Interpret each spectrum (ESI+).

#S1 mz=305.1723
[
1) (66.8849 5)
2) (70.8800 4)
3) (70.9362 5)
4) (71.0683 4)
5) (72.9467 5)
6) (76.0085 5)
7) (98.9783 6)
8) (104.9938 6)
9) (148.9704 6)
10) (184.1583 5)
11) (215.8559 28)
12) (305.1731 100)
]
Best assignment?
Unknown. RT 24.5 min.

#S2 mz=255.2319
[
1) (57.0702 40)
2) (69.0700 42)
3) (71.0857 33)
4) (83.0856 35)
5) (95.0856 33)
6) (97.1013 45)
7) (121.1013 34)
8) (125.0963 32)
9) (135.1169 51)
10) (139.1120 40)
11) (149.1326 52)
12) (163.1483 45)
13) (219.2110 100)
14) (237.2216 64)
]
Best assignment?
Ion formula C16H31O2+; adduct and structure open. RT 24.5 min.
Peak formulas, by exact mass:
  57.0702: C4H9+
  69.0700: C5H9+
  71.0857: C5H11+
  83.0856: C6H11+
  95.0856: C7H11+
  97.1013: C7H13+
  125.0963: C8H13O+
  135.1169: C10H15+
  139.1120: C9H15O+
  219.2110: C16H27+ (2 H2O lost)
  237.2216: C16H29O+ (H2O lost)

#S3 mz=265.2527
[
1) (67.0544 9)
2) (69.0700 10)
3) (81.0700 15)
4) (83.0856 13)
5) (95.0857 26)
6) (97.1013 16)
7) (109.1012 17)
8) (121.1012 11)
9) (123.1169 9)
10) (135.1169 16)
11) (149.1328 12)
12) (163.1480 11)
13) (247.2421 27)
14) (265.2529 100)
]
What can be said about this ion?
Ion formula C18H33O+; adduct and structure open. Likely class: Fatty Acyls. RT 24.6 min.
Peak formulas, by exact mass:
  67.0544: C5H7+
  69.0700: C5H9+
  81.0700: C6H9+
  83.0856: C6H11+
  95.0857: C7H11+
  97.1013: C7H13+
  109.1012: C8H13+
  123.1169: C9H15+
  135.1169: C10H15+
  149.1328: C11H17+
  163.1480: C12H19+
  247.2421: C18H31+ (H2O lost)
  265.2529: C18H33O+ (precursor)

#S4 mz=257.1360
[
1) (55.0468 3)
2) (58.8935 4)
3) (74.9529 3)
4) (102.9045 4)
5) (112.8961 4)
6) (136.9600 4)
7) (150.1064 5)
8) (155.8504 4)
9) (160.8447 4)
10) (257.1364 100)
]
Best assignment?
Unknown. RT 24.7 min.

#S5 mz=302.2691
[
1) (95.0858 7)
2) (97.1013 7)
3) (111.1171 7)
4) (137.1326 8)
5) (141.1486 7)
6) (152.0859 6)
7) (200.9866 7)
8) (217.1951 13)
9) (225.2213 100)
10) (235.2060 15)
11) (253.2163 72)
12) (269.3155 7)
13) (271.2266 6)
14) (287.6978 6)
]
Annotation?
Ion C17H36NO3+, likely [M+NH4]+ of C17H32O3; structure open. Likely class: Fatty Acyls. RT 24.7 min.
Peak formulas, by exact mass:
  95.0858: C7H11+
  97.1013: C7H13+
  111.1171: C8H15+
  137.1326: C10H17+
  217.1951: C16H25+ (CH11NO3 lost)
  225.2213: C15H29O+ (C2H7NO2 lost)
  235.2060: C16H27O+ (CH9NO2 lost)
  253.2163: C16H29O2+ (CH7NO lost)
  271.2266: C16H31O3+ (CH5N lost)
Ranked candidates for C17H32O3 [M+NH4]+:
  0.30 methyl 5-oxohexadecanoate, CCCCCCCCCCCC(=O)CCCC(=O)OC
  0.10 methyl 15-oxohexadecanoate, COC(=O)CCCCCCCCCCCCCC(C)=O
  0.09 methyl 13-oxohexadecanoate, CCCC(=O)CCCCCCCCCCCC(=O)OC
  0.03 Methyl 6-oxohexadecanoate, CCCCCCCCCCC(=O)CCCCC(=O)OC
  0.48 not listed

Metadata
Listed for the study as a whole: Synechococcus, environmental samples
Mass spectrometer: Q Exactive HF
Preparation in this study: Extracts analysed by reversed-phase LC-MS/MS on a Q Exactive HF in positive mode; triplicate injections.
Material: algae extract
Method: positive mode LC-MS/MS, Q Exactive HF
Study: DOM Interlab-LCMS 2021 - Lab24
Keywords: InterLab Study, DOM
